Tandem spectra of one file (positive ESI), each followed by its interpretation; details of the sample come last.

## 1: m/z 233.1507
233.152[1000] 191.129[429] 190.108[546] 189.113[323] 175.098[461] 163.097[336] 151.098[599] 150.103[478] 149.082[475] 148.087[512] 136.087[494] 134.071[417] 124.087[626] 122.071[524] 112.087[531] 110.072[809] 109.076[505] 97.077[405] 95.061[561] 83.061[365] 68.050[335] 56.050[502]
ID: The ion is C11H17N6+. Another ion of the same compound would help confirm this. Retention 322 s.
Peak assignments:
233.152 C11H17N6+ (precursor)
191.129 C10H15N4+ (loss of CH2N2)
190.108 C9H12N5+ (loss of C2H5N)
189.113 C10H13N4+ (loss of CH4N2)
175.098 C9H11N4+ (loss of C2H6N2)
151.098 C7H11N4+ (loss of C4H6N2)
150.103 C8H12N3+ (loss of C3H5N3)
148.087 C8H10N3+ (loss of C3H7N3)
136.087 C7H10N3+ (loss of C4H7N3)
134.071 C7H8N3+ (loss of C4H9N3)
124.087 C6H10N3+
122.071 C6H8N3+
112.087 C5H10N3+
110.072 C5H8N3+
109.076 C6H9N2+
97.077 C5H9N2+
95.061 C5H7N2+
83.061 C4H7N2+
68.050 C4H6N+
56.050 C3H6N+

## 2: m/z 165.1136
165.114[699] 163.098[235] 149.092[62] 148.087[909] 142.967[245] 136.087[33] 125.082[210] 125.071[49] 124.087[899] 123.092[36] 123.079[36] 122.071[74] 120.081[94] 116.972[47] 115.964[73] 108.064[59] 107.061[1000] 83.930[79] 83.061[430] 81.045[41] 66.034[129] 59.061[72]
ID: The ion is C8H13N4+. Retention 337 s.
Peak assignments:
165.114 C8H13N4+ (precursor)
148.087 C8H10N3+ (loss of NH3)
125.082 C5H9N4+ (loss of C3H4)
124.087 C6H10N3+ (loss of C2H3N)
122.071 C6H8N3+ (loss of C2H5N)
107.061 C6H7N2+ (loss of C2H6N2)
83.061 C4H7N2+ (loss of C4H6N2)
81.045 C4H5N2+ (loss of C4H8N2)
66.034 C4H4N+ (loss of C4H9N3)
59.061 C2H7N2+

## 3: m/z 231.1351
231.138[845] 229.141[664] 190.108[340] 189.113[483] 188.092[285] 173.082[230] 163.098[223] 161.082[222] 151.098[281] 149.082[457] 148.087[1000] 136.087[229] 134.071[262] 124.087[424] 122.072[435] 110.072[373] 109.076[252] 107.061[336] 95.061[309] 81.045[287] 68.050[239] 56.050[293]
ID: The ion is C11H15N6+. Another ion of the same compound would help confirm this. Retention 295 s.
Peak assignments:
231.138 C11H15N6+ (precursor)
189.113 C10H13N4+ (loss of CH2N2)
163.098 C8H11N4+ (loss of C3H4N2)
161.082 C8H9N4+ (loss of C3H6N2)
151.098 C7H11N4+ (loss of C4H4N2)
149.082 C7H9N4+ (loss of C4H6N2)
148.087 C8H10N3+ (loss of C3H5N3)
136.087 C7H10N3+ (loss of C4H5N3)
134.071 C7H8N3+ (loss of C4H7N3)
124.087 C6H10N3+
122.072 C6H8N3+
110.072 C5H8N3+
109.076 C6H9N2+
107.061 C6H7N2+
95.061 C5H7N2+
81.045 C4H5N2+
68.050 C4H6N+
56.050 C3H6N+

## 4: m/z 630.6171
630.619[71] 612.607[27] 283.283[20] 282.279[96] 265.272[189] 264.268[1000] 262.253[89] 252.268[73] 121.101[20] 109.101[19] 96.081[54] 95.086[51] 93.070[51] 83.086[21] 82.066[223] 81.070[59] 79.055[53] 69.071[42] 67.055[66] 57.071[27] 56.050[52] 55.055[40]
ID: Level 3: Cer 18:1;O2/24:1 | C42H81NO3 | [M+H-H2O]+. Retention 290 s.
Peak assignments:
630.619 C42H80NO2+ (precursor)
264.268 C18H34N+
262.253 C18H32N+
252.268 C17H34N+
96.081 C6H10N+
95.086 C7H11+
93.070 C7H9+
82.066 C5H8N+
81.070 C6H9+
79.055 C6H7+
69.071 C5H9+
67.055 C5H7+
56.050 C3H6N+
55.055 C4H7+

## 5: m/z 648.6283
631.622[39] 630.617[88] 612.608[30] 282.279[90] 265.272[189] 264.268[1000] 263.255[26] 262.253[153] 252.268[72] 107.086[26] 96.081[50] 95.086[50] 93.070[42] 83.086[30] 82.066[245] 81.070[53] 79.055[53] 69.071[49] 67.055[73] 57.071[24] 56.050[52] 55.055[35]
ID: Head-group and chain ions give ceramide: Cer 18:1;O2/24:1, C42H81NO3, [M+H]+. Retention 292 s.
Peak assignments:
96.081 C6H10N+
95.086 C7H11+
93.070 C7H9+
82.066 C5H8N+
81.070 C6H9+
79.055 C6H7+
69.071 C5H9+
67.055 C5H7+
56.050 C3H6N+

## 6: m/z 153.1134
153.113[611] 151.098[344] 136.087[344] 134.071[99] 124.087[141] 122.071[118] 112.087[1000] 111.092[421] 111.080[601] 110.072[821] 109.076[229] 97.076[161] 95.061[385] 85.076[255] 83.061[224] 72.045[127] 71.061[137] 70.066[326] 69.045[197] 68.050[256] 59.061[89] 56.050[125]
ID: The ion is C7H13N4+. Retention 318 s.
Peak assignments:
153.113 C7H13N4+ (precursor)
136.087 C7H10N3+ (loss of NH3)
124.087 C6H10N3+ (loss of CH3N)
122.071 C6H8N3+ (loss of CH5N)
112.087 C5H10N3+ (loss of C2H3N)
111.092 C6H11N2+ (loss of CH2N2)
110.072 C5H8N3+ (loss of C2H5N)
109.076 C6H9N2+ (loss of CH4N2)
97.076 C5H9N2+ (loss of C2H4N2)
95.061 C5H7N2+ (loss of C2H6N2)
85.076 C4H9N2+ (loss of C3H4N2)
83.061 C4H7N2+ (loss of C3H6N2)
71.061 C3H7N2+ (loss of C4H6N2)
70.066 C4H8N+ (loss of C3H5N3)
69.045 C3H5N2+ (loss of C4H8N2)
68.050 C4H6N+ (loss of C3H7N3)
59.061 C2H7N2+ (loss of C5H6N2)
56.050 C3H6N+ (loss of C4H7N3)

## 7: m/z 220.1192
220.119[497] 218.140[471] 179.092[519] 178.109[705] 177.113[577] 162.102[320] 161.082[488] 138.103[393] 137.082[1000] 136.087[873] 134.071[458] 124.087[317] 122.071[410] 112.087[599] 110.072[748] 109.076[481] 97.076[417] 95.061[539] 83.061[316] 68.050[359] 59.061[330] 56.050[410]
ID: Tentative composition C10H14N5O+. Retention 331 s.
Peak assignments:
220.119 C10H14N5O+ (precursor)
179.092 C8H11N4O+ (loss of C2H3N)
178.109 C8H12N5+ (loss of C2H2O)
162.102 C9H12N3+ (loss of CH2N2O)
161.082 C8H9N4+ (loss of C2H5NO)
138.103 C7H12N3+ (loss of C3H2N2O)
137.082 C6H9N4+ (loss of C4H5NO)
136.087 C7H10N3+ (loss of C3H4N2O)
134.071 C7H8N3+ (loss of C3H6N2O)
124.087 C6H10N3+ (loss of C4H4N2O)
122.071 C6H8N3+ (loss of C4H6N2O)
112.087 C5H10N3+
110.072 C5H8N3+
109.076 C6H9N2+
97.076 C5H9N2+
95.061 C5H7N2+
83.061 C4H7N2+
68.050 C4H6N+
59.061 C2H7N2+
56.050 C3H6N+

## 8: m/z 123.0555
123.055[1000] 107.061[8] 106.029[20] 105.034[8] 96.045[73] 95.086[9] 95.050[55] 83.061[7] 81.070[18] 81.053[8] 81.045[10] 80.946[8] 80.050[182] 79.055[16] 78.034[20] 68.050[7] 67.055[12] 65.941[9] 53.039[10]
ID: C6H6N2O, [M+H]+: Nicotinamide or an isomer (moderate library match). NC(=O)c1cccnc1 Ambiguous: Isonicotinamide (NC(=O)c1ccncc1) fits too. Compound class: Pyridines and derivatives. Retention 396 s.
Peak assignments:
123.055 C6H7N2O+ (precursor)
106.029 C6H4NO+ (loss of NH3)
96.045 C5H6NO+ (loss of HCN)
80.050 C5H6N+ (loss of HNCO)
78.034 C5H4N+ (loss of CH3NO)
68.050 C4H6N+ (loss of C2HNO)
53.039 C4H5+ (loss of C2H2N2O)

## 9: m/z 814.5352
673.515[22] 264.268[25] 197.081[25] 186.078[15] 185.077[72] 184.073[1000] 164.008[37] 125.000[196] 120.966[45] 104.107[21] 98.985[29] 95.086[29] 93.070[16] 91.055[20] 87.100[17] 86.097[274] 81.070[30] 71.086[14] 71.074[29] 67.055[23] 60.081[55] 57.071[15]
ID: The ion is C45H78NNaO8P+. Likely class: Glycerophospholipids. Another ion of the same compound would help confirm this. Retention 321 s.
Peak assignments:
86.097 C5H12N+
60.081 C3H10N+

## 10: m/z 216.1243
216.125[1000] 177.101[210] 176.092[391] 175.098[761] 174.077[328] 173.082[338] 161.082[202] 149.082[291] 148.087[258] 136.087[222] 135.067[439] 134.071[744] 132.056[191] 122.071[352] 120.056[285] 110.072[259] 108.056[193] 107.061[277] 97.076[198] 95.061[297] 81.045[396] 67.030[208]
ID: The ion is C11H14N5+. Another ion of the same compound would help confirm this. Retention 294 s.
Peak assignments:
216.125 C11H14N5+ (precursor)
175.098 C9H11N4+ (loss of C2H3N)
174.077 C8H8N5+ (loss of C3H6)
173.082 C9H9N4+ (loss of C2H5N)
161.082 C8H9N4+ (loss of C3H5N)
149.082 C7H9N4+ (loss of C4H5N)
148.087 C8H10N3+ (loss of C3H4N2)
136.087 C7H10N3+ (loss of C4H4N2)
135.067 C6H7N4+ (loss of C5H7N)
134.071 C7H8N3+ (loss of C4H6N2)
132.056 C7H6N3+ (loss of C4H8N2)
122.071 C6H8N3+ (loss of C5H6N2)
120.056 C6H6N3+ (loss of C5H8N2)
110.072 C5H8N3+
108.056 C5H6N3+
107.061 C6H7N2+
97.076 C5H9N2+
95.061 C5H7N2+
81.045 C4H5N2+
67.030 C3H3N2+

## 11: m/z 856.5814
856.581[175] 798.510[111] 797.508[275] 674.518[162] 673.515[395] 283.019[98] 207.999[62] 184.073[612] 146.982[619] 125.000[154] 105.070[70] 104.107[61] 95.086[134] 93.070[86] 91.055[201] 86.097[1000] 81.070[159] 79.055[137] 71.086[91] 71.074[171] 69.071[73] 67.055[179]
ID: C48H84NNaO8P+; most likely C48H84NO8P as [M+Na]+. No structure assigned. Likely class: Glycerophospholipids. Retention 336 s.
Peak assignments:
856.581 C48H84NNaO8P+ (precursor)
207.999 C3H8NNaO6P+
146.982 C2H5NaO4P+
105.070 C8H9+
104.107 C5H14NO+
95.086 C7H11+
93.070 C7H9+
91.055 C7H7+
86.097 C5H12N+
81.070 C6H9+
79.055 C6H7+
71.086 C5H11+
69.071 C5H9+
67.055 C5H7+

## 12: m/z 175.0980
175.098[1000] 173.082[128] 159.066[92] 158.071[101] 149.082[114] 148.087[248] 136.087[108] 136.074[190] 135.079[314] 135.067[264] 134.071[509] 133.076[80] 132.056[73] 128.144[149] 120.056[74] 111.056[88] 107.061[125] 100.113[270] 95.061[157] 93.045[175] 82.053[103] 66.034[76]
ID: The ion is C9H11N4+. Retention 334 s.
Peak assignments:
175.098 C9H11N4+ (precursor)
159.066 C8H7N4+ (loss of CH4)
158.071 C9H8N3+ (loss of NH3)
149.082 C7H9N4+ (loss of C2H2)
148.087 C8H10N3+ (loss of HCN)
136.087 C7H10N3+ (loss of C2HN)
136.074 C6H8N4+•
135.079 C7H9N3+•
135.067 C6H7N4+ (loss of C3H4)
134.071 C7H8N3+ (loss of C2H3N)
133.076 C8H9N2+ (loss of CH2N2)
132.056 C7H6N3+ (loss of C2H5N)
120.056 C6H6N3+ (loss of C3H5N)
107.061 C6H7N2+ (loss of C3H4N2)
95.061 C5H7N2+ (loss of C4H4N2)
93.045 C5H5N2+ (loss of C4H6N2)
66.034 C4H4N+

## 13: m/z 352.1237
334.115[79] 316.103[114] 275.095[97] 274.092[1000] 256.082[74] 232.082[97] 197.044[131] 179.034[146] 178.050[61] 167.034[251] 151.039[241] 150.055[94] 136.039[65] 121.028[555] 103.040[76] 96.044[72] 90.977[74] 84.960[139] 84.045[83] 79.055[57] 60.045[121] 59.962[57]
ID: C13H22NO10+; most likely C13H21NO10 as [M+H]+. No structure assigned. Likely class: Organooxygen compounds. Retention 445 s.
Ranked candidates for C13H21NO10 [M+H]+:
10% N-Acetyl-9-O-acetylneuraminic acid, CC(=O)NC1C(O)CC(O)(C(=O)O)OC1C(O)C(O)COC(C)=O
5% CC(=O)NC1C(OC(C)=O)CC(O)(C(=O)O)OC1C(O)C(O)CO
5% 7-O-Acetyl-N-acetylneuraminic acid, CC(=O)NC1C(O)CC(O)(C(=O)O)OC1C(OC(C)=O)C(O)CO
3% CC(=O)N(C(C)=O)C1C(O)CC(O)(C(=O)O)OC1C(O)C(O)CO
77% not listed
Peak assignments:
334.115 C13H20NO9+ (loss of H2O)
316.103 C13H18NO8+ (loss of 2 H2O)
274.092 C11H16NO7+ (loss of C2H6O3)
256.082 C11H14NO6+ (loss of C2H8O4)
232.082 C9H14NO6+
179.034 C9H7O4+
178.050 C9H8NO3+
167.034 C8H7O4+
151.039 C8H7O3+
150.055 C8H8NO2+
136.039 C7H6NO2+
121.028 C7H5O2+
103.040 C4H7O3+
96.044 C5H6NO+
84.045 C4H6NO+
79.055 C6H7+
60.045 C2H6NO+

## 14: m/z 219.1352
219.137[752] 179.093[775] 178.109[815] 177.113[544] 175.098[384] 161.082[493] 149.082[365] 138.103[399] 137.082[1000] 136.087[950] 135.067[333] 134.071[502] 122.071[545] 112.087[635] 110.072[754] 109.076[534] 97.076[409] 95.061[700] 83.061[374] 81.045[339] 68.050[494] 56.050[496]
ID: The ion is C10H15N6+. Retention 303 s.
Peak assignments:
219.137 C10H15N6+ (precursor)
178.109 C8H12N5+ (loss of C2H3N)
175.098 C9H11N4+ (loss of CH4N2)
161.082 C8H9N4+ (loss of C2H6N2)
138.103 C7H12N3+ (loss of C3H3N3)
137.082 C6H9N4+ (loss of C4H6N2)
136.087 C7H10N3+ (loss of C3H5N3)
135.067 C6H7N4+ (loss of C4H8N2)
134.071 C7H8N3+ (loss of C3H7N3)
122.071 C6H8N3+ (loss of C4H7N3)
112.087 C5H10N3+
110.072 C5H8N3+
109.076 C6H9N2+
97.076 C5H9N2+
95.061 C5H7N2+
83.061 C4H7N2+
81.045 C4H5N2+
68.050 C4H6N+
56.050 C3H6N+

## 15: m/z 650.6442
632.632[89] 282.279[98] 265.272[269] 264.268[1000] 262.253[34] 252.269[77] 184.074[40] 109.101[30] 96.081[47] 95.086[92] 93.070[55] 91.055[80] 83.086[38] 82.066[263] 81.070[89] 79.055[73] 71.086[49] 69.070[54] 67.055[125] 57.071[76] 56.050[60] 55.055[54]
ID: [M+H]+ of Cer 18:1;O2/24:0, C42H83NO3 (rule-based lipid annotation). Retention 314 s.
Peak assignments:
282.279 C18H36NO+
264.268 C18H34N+
252.269 C17H34N+
96.081 C6H10N+
95.086 C7H11+
93.070 C7H9+
91.055 C7H7+
82.066 C5H8N+
81.070 C6H9+
79.055 C6H7+
71.086 C5H11+
69.070 C5H9+
67.055 C5H7+
57.071 C4H9+
56.050 C3H6N+
55.055 C4H7+

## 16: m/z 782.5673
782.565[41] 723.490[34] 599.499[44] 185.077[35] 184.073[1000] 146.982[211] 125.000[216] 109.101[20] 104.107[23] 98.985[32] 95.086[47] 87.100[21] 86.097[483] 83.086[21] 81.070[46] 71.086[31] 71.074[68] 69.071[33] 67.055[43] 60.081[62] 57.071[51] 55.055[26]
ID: The ion is C42H82NNaO8P+. Likely class: Glycerophospholipids. Retention 333 s.
Peak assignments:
782.565 C42H82NNaO8P+ (precursor)
146.982 C2H5NaO4P+
95.086 C7H11+
86.097 C5H12N+
81.070 C6H9+
67.055 C5H7+
60.081 C3H10N+
57.071 C4H9+

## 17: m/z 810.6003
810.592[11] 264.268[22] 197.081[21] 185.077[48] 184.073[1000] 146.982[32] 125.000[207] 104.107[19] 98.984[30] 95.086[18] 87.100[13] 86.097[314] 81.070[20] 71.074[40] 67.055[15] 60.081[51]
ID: C46H85NO8P+; most likely C46H84NO8P as [M+H]+. No structure assigned. Likely class: Glycerophospholipids. Retention 311 s.
Peak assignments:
184.073 C5H15NO4P+
125.000 C2H6O4P+
86.097 C5H12N+
60.081 C3H10N+

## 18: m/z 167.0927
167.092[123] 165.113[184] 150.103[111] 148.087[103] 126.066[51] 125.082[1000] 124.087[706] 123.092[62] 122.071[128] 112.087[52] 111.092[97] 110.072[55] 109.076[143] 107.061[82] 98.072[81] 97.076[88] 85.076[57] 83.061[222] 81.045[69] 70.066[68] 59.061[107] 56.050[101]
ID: C7H11N4O+; most likely C7H10N4O as [M+H]+. No structure assigned. Likely class: Organonitrogen compounds. Retention 320 s.
Ranked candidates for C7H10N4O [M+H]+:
6% CC(=O)Nc1nc(C)nc(C)n1 (in silico)
5% CC(=O)Nc1nnc(C)c(C)n1 (in silico)
4% N-[6-(methylamino)pyrimidin-4-yl]acetamide, CNc1cc(NC(C)=O)ncn1
85% not listed
Peak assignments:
167.092 C7H11N4O+ (precursor)
126.066 C5H8N3O+ (loss of C2H3N)
125.082 C5H9N4+ (loss of C2H2O)
124.087 C6H10N3+ (loss of HNCO)
122.071 C6H8N3+ (loss of CH3NO)
112.087 C5H10N3+ (loss of C2HNO)
111.092 C6H11N2+ (loss of CN2O)
110.072 C5H8N3+ (loss of C2H3NO)
109.076 C6H9N2+ (loss of CH2N2O)
107.061 C6H7N2+ (loss of CH4N2O)
98.072 C4H8N3+ (loss of C3H3NO)
97.076 C5H9N2+ (loss of C2H2N2O)
85.076 C4H9N2+ (loss of C3H2N2O)
83.061 C4H7N2+ (loss of C3H4N2O)
81.045 C4H5N2+ (loss of C3H6N2O)
70.066 C4H8N+ (loss of C3H3N3O)
59.061 C2H7N2+
56.050 C3H6N+

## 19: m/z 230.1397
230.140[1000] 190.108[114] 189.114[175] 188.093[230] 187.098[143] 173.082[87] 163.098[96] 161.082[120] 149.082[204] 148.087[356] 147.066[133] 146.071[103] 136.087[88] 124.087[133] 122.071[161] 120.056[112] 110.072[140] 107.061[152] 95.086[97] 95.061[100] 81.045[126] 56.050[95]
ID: The ion is C12H16N5+. Another ion of the same compound would help confirm this. Retention 297 s.
Peak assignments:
230.140 C12H16N5+ (precursor)
189.114 C10H13N4+ (loss of C2H3N)
188.093 C9H10N5+ (loss of C3H6)
187.098 C10H11N4+ (loss of C2H5N)
173.082 C9H9N4+ (loss of C3H7N)
163.098 C8H11N4+ (loss of C4H5N)
161.082 C8H9N4+ (loss of C4H7N)
149.082 C7H9N4+ (loss of C5H7N)
148.087 C8H10N3+ (loss of C4H6N2)
147.066 C7H7N4+ (loss of C5H9N)
146.071 C8H8N3+ (loss of C4H8N2)
136.087 C7H10N3+ (loss of C5H6N2)
124.087 C6H10N3+
122.071 C6H8N3+
120.056 C6H6N3+
110.072 C5H8N3+
107.061 C6H7N2+
95.086 C7H11+
95.061 C5H7N2+
81.045 C4H5N2+
56.050 C3H6N+

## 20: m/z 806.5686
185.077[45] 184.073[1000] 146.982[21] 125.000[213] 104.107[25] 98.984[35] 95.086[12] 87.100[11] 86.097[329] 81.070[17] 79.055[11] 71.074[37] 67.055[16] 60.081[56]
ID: [M+H]+ of PC 38:6, C46H80NO8P. Retention 340 s.
Peak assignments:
184.073 C5H15NO4P+
125.000 C2H6O4P+
86.097 C5H12N+
60.081 C3H10N+

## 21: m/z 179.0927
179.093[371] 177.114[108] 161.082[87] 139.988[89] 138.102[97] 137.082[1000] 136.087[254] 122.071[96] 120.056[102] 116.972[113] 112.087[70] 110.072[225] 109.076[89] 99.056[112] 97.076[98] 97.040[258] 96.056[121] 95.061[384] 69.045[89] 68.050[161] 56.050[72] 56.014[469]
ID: Tentative composition C8H11N4O+. Retention 303 s.
Peak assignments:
179.093 C8H11N4O+ (precursor)
161.082 C8H9N4+ (loss of H2O)
137.082 C6H9N4+ (loss of C2H2O)
136.087 C7H10N3+ (loss of HNCO)
122.071 C6H8N3+ (loss of C2H3NO)
120.056 C6H6N3+ (loss of C2H5NO)
112.087 C5H10N3+ (loss of C3HNO)
110.072 C5H8N3+ (loss of C3H3NO)
109.076 C6H9N2+ (loss of C2H2N2O)
99.056 C4H7N2O+ (loss of C4H4N2)
97.076 C5H9N2+ (loss of C3H2N2O)
97.040 C4H5N2O+ (loss of C4H6N2)
96.056 C4H6N3+ (loss of C4H5NO)
95.061 C5H7N2+ (loss of C3H4N2O)
69.045 C3H5N2+
68.050 C4H6N+
56.050 C3H6N+
56.014 C2H2NO+

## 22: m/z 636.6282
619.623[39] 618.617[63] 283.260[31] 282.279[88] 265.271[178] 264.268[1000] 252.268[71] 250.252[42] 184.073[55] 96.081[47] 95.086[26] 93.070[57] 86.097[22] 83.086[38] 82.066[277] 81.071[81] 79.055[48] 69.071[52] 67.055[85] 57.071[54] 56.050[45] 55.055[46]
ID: ceramide; Cer 18:1;O2/23:0; C41H81NO3; [M+H]+. Retention 301 s.
Peak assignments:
252.268 C17H34N+
96.081 C6H10N+
93.070 C7H9+
82.066 C5H8N+
81.071 C6H9+
79.055 C6H7+
69.071 C5H9+
67.055 C5H7+
57.071 C4H9+
56.050 C3H6N+
55.055 C4H7+

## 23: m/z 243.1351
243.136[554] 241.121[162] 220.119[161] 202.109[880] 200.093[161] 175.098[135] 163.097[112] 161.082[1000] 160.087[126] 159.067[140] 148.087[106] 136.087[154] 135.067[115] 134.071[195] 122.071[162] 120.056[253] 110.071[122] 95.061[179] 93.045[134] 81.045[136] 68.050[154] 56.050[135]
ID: The ion is C12H15N6+. Another ion of the same compound would help confirm this. Retention 294 s.
Peak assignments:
243.136 C12H15N6+ (precursor)
202.109 C10H12N5+ (loss of C2H3N)
200.093 C10H10N5+ (loss of C2H5N)
175.098 C9H11N4+ (loss of C3H4N2)
161.082 C8H9N4+ (loss of C4H6N2)
160.087 C9H10N3+ (loss of C3H5N3)
159.067 C8H7N4+ (loss of C4H8N2)
148.087 C8H10N3+ (loss of C4H5N3)
136.087 C7H10N3+
135.067 C6H7N4+
134.071 C7H8N3+
122.071 C6H8N3+
120.056 C6H6N3+
110.071 C5H8N3+
95.061 C5H7N2+
93.045 C5H5N2+
81.045 C4H5N2+
68.050 C4H6N+
56.050 C3H6N+

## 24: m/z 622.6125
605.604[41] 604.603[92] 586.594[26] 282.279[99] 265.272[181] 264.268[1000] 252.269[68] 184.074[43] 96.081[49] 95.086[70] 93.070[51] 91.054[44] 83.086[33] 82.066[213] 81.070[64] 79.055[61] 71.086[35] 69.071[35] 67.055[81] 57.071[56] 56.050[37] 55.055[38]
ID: Level 3: Cer 18:1;O2/22:0 | C40H79NO3 | [M+H]+. Double-bond positions are not determined. Retention 291 s.
Peak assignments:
604.603 C40H78NO2+ (loss of H2O)
282.279 C18H36NO+
264.268 C18H34N+
252.269 C17H34N+
96.081 C6H10N+
95.086 C7H11+
93.070 C7H9+
91.054 C7H7+
82.066 C5H8N+
81.070 C6H9+
79.055 C6H7+
67.055 C5H7+
57.071 C4H9+

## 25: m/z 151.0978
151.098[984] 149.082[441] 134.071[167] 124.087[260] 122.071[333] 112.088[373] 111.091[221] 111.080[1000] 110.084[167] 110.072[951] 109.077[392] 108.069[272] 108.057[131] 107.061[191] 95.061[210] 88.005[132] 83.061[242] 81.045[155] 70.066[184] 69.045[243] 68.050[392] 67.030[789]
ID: The ion is C7H11N4+. Retention 295 s.
Peak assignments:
151.098 C7H11N4+ (precursor)
134.071 C7H8N3+ (loss of NH3)
124.087 C6H10N3+ (loss of HCN)
122.071 C6H8N3+ (loss of CH3N)
112.088 C5H10N3+ (loss of C2HN)
111.091 C6H11N2+ (loss of CN2)
110.072 C5H8N3+ (loss of C2H3N)
109.077 C6H9N2+ (loss of CH2N2)
108.069 C6H8N2+•
108.057 C5H6N3+ (loss of C2H5N)
107.061 C6H7N2+ (loss of CH4N2)
95.061 C5H7N2+ (loss of C2H4N2)
83.061 C4H7N2+ (loss of C3H4N2)
81.045 C4H5N2+ (loss of C3H6N2)
70.066 C4H8N+ (loss of C3H3N3)
69.045 C3H5N2+ (loss of C4H6N2)
68.050 C4H6N+ (loss of C3H5N3)
67.030 C3H3N2+ (loss of C4H8N2)

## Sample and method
Species: Mus musculus
Instrument: Q Exactive
Study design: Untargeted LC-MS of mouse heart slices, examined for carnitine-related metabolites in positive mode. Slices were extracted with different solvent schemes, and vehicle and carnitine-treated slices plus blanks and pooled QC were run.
Sample metadata: method: C8 column, positive mode, Q Exactive; latitude and longitude as deposited: 35.19 N, 97.44 W; material: heart slices; extract: methanol-water (1:1)
Project: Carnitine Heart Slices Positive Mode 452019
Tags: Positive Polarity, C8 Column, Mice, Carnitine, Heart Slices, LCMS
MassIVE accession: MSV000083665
